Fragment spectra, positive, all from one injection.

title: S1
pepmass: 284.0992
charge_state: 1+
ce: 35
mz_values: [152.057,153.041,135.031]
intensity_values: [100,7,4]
annotation: ["C5H6N5O+","C5H5N4O2+",null]
Interpretation: The ion is C10H14N5O5+. Likely class: Purine nucleosides. Observed at 3.9 min.

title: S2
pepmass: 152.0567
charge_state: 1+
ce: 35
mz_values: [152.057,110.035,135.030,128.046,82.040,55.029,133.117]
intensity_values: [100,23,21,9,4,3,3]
annotation: ["C5H6N5O+ (precursor)","C4H4N3O+","C5H3N4O+",null,"C3H4N3+","C2H3N2+",null]
Interpretation: The ion is C5H6N5O+. Likely class: Imidazopyrimidines. Observed at 3.9 min.

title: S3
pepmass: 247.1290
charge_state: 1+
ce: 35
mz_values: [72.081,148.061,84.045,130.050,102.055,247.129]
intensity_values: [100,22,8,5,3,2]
annotation: ["C4H10N+ valine immonium","C5H10NO4+ from *NC(CCC(=O)O)C(=O)O","C4H6NO+","C5H8NO3+","C4H8NO2+","C10H19N2O5+ (precursor)"]
Interpretation: [M+H]+ of Val-Glu (C10H18N2O5); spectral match. CC(C)C(N)C(=O)NC(CCC(=O)O)C(=O)O Regioisomers cannot be ruled out by MS2. Compound class: Organic acids and derivatives > Carboxylic acids and derivatives. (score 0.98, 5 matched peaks). Observed at 3.9 min.

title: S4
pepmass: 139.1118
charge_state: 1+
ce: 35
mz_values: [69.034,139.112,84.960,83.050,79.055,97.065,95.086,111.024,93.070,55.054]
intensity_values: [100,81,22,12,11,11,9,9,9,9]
annotation: ["C4H5O+","C9H15O+ (precursor)",null,"C5H7O+","C6H7+","C6H9O+","C7H11+",null,"C7H9+","C4H7+"]
Interpretation: Ion C9H15O+, likely [M+H]+ of C9H14O; structure open. Likely class: Organooxygen compounds. Observed at 4.0 min.
Ranked candidates for C9H14O [M+H]+: Isophorone, CC1=CC(=O)CC(C)(C)C1 0.49 | 3,4,5-trimethylcyclohex-2-en-1-one, CC1=CC(=O)CC(C)C1C 0.09 | 3,5-dimethylcyclohept-2-en-1-one, CC1=CC(=O)CCC(C)C1 0.05 | 5-ethyl-3-methylcyclohex-2-en-1-one, CCC1CC(=O)C=C(C)C1 0.05 | something else 0.32

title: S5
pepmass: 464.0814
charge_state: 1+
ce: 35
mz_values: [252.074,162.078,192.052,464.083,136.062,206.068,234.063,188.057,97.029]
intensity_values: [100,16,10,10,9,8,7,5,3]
annotation: ["C9H10N5O4+ from *n1cnc2c(NC(CC(=O)O)C(=O)O)ncnc21","C7H8N5+","C7H6N5O2+","C14H19N5O11P+ (precursor)","C5H6N5+ protonated adenine",null,"C9H8N5O3+","C8H6N5O+","C5H5O2+"]
Interpretation: Putatively 2-[[9-[(2S,3S,4R,5R)-3,4-dihydroxy-5-(phosphonooxymethyl)oxolan-2-yl]purin-6-yl]amino]butanedioic acid (C14H18N5O11P, [M+H]+): O=C(O)CC(Nc1ncnc2c1ncn2C1OC(COP(=O)(O)O)C(O)C1O)C(=O)O. Belongs to Purine nucleotides. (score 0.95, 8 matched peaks). Observed at 4.2 min.

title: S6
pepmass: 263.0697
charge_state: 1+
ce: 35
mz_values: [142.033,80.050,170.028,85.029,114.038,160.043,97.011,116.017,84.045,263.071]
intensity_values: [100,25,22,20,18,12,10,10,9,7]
annotation: ["C6H8NOS+","C5H6N+","C7H8NO2S+","C4H5O2+","C5H8NS+","C6H10NO2S+","C5H5S+","C4H6NOS+","C4H6NO+","C9H15N2O5S+ (precursor)"]
Interpretation: The ion is C9H15N2O5S+. Likely class: Carboxylic acids and derivatives. Observed at 4.2 min.
Ranked candidates for C9H16N2O6S [M+H-H2O]+: O=C(O)CCC(O)NC(CS)C(=O)NCC(=O)O (in silico) 0.16 | something else 0.84

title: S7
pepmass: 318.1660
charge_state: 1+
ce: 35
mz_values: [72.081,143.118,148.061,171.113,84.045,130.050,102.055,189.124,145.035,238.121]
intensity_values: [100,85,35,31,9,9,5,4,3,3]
annotation: ["C4H10N+","C7H15N2O+","C5H10NO4+","C8H15N2O2+","C4H6NO+","C5H8NO3+","C4H8NO2+",null,null,null]
Interpretation: Ion C13H24N3O6+, likely [M+H]+ of C13H23N3O6; structure open. Likely class: Polypeptides. Observed at 4.4 min.
Ranked candidates for C13H23N3O6 [M+H]+: Ala-Val-Glu, CC(N)C(=O)NC(C(=O)NC(CCC(=O)O)C(=O)O)C(C)C 0.47 | something else 0.53

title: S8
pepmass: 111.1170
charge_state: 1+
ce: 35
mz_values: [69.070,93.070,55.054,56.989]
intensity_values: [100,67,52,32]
annotation: ["C5H9+",null,"C4H7+",null]
Interpretation: The ion is C8H15+. Observed at 4.4 min.

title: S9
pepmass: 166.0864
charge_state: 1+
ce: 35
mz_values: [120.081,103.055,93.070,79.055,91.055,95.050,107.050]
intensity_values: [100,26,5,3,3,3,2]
annotation: ["C8H10N+","C8H7+","C7H9+","C6H7+","C7H7+","C6H7O+","C7H7O+"]
Interpretation: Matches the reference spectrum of Phenylalanine. Formula C9H11NO2, ion [M+H]+, structure NC(Cc1ccccc1)C(=O)O. Regioisomers cannot be ruled out by MS2. Belongs to Organic acids and derivatives > Carboxylic acids and derivatives. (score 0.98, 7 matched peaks). Observed at 4.5 min.

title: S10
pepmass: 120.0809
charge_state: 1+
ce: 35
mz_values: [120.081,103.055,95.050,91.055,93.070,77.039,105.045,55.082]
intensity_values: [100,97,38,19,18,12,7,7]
annotation: ["C8H10N+ (precursor)","C8H7+",null,"C7H7+","C7H9+","C6H5+",null,null]
Interpretation: The ion is C8H10N+. Possibly formed in the source. Observed at 4.5 min.

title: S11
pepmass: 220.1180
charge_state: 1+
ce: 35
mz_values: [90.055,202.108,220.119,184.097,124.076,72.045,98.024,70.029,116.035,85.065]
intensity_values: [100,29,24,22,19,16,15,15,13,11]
annotation: ["C3H8NO2+","C9H16NO4+","C9H18NO5+ (precursor)","C9H14NO3+","C7H10NO+","C3H6NO+","C4H4NO2+","C3H4NO+","C4H6NO3+ from *C(=O)NCCC(=O)O","C5H9O+"]
Interpretation: [M+H]+, C9H17NO5, CC(C)(CO)C(O)C(=O)NCCC(=O)O, pantothenic acid [level 2]. Class: Organic oxygen compounds / Organooxygen compounds. Observed at 4.9 min.

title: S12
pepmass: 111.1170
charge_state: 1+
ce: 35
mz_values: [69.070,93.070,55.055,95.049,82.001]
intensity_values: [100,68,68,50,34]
annotation: ["C5H9+",null,"C4H7+",null,null]
Interpretation: The ion is C8H15+. Observed at 5.0 min.

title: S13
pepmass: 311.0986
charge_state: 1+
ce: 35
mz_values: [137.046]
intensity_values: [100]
annotation: ["C5H5N4O+"]
Interpretation: Ion C12H15N4O6+, likely [M+H]+ of C12H14N4O6; structure open. Likely class: Purine nucleosides. Observed at 5.2 min.
Ranked candidates for C12H14N4O6 [M+H]+: CC(=O)OCC1OC(n2cnc3c(=O)[nH]cnc32)C(O)C1O 0.28 | something else 0.72

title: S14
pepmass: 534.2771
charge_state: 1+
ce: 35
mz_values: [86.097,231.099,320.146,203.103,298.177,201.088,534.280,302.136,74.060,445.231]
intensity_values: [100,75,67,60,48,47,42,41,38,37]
annotation: ["C5H12N+","C9H15N2O5+","C12H22N3O7+","C8H15N2O4+","C14H24N3O4+","C8H13N2O4+","C22H40N5O10+ (precursor)","C12H20N3O6+","C3H8NO+","C19H33N4O8+"]
Interpretation: Ion C22H40N5O10+, likely [M+H]+ of C22H39N5O10; structure open. Observed at 5.2 min.

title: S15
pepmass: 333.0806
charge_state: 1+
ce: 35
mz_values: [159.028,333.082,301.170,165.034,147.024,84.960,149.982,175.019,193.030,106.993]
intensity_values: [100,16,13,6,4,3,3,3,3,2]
annotation: ["C5H4N4NaO+","C12H14N4NaO6+ (precursor)",null,null,null,null,null,null,null,null]
Interpretation: Ion C12H14N4NaO6+, likely [M+Na]+ of C12H14N4O6; structure open. Observed at 5.2 min.

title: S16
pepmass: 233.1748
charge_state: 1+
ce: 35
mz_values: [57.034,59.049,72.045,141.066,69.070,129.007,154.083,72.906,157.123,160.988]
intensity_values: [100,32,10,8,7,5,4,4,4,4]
annotation: ["C3H5O+","C3H7O+",null,null,"C5H9+",null,null,null,"C9H17O2+",null]
Interpretation: The ion is C12H25O4+. Observed at 5.4 min.
Ranked candidates: C=CCOCC(C)OCC(C)OCC(C)O as [M+H]+ 0.05 | Tetrapropylene glycol, CC(O)COC(C)COC(C)COC(C)CO as [M+H-H2O]+ 0.05 | something else 0.90

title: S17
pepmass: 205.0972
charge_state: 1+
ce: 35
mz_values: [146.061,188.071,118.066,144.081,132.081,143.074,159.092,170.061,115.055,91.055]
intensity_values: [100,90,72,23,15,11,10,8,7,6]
annotation: ["C9H8NO+","C11H10NO2+","C8H8N+ from *c1c[nH]c2ccccc12","C10H10N+","C9H10N+ from *Cc1c[nH]c2ccccc12","C10H9N+•","C10H11N2+ tryptophan immonium","C11H8NO+","C9H7+","C7H7+"]
Interpretation: Neutral formula C11H12N2O2 ([M+H]+); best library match Tryptophan, SMILES OC(=O)C(N)Cc1c[nH]c2ccccc12. A positional isomer or stereoisomer could give the same spectrum. Compound class: Organoheterocyclic compounds > Indoles and derivatives. Observed at 5.5 min.

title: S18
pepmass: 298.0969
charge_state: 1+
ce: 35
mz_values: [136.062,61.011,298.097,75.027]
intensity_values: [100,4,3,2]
annotation: ["C5H6N5+ protonated adenine","C2H5S+","C11H16N5O3S+ (precursor)","C3H7S+"]
Interpretation: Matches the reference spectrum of 5'-methylthioadenosine. Formula C11H15N5O3S, ion [M+H]+, structure CSCC1OC(n2cnc3c(N)ncnc32)C(O)C1O. Isomers are not excluded. (5-deoxyribonucleosides). Observed at 5.5 min.

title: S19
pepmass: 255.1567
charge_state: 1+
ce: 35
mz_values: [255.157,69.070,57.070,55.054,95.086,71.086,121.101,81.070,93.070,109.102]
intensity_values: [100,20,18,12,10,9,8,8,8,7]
annotation: ["C12H24NaO4+ (precursor)","C5H9+","C4H9+","C4H7+","C7H11+","C5H11+","C9H13+","C6H9+","C7H9+","C8H13+"]
Interpretation: The ion is C12H24NaO4+. Another ion of the same compound would help confirm this. Observed at 6.0 min.

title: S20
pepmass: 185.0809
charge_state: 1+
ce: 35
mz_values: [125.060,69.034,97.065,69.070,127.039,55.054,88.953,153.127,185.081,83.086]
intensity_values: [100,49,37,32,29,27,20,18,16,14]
annotation: ["C7H9O2+","C4H5O+","C6H9O+","C5H9+","C6H7O3+","C4H7+",null,null,"C9H13O4+ (precursor)","C6H11+"]
Interpretation: The ion is C9H13O4+. Observed at 6.1 min.

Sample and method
Organism or sample type: Vibrio cholerae
MS platform: Thermo Fusion Orbitrap
Study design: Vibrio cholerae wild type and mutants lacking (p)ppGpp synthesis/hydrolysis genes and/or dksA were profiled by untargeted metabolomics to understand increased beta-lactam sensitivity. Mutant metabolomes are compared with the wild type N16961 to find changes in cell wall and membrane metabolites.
Method: rp pos
Strain: N16961 background
Material: bacterial cells
Sample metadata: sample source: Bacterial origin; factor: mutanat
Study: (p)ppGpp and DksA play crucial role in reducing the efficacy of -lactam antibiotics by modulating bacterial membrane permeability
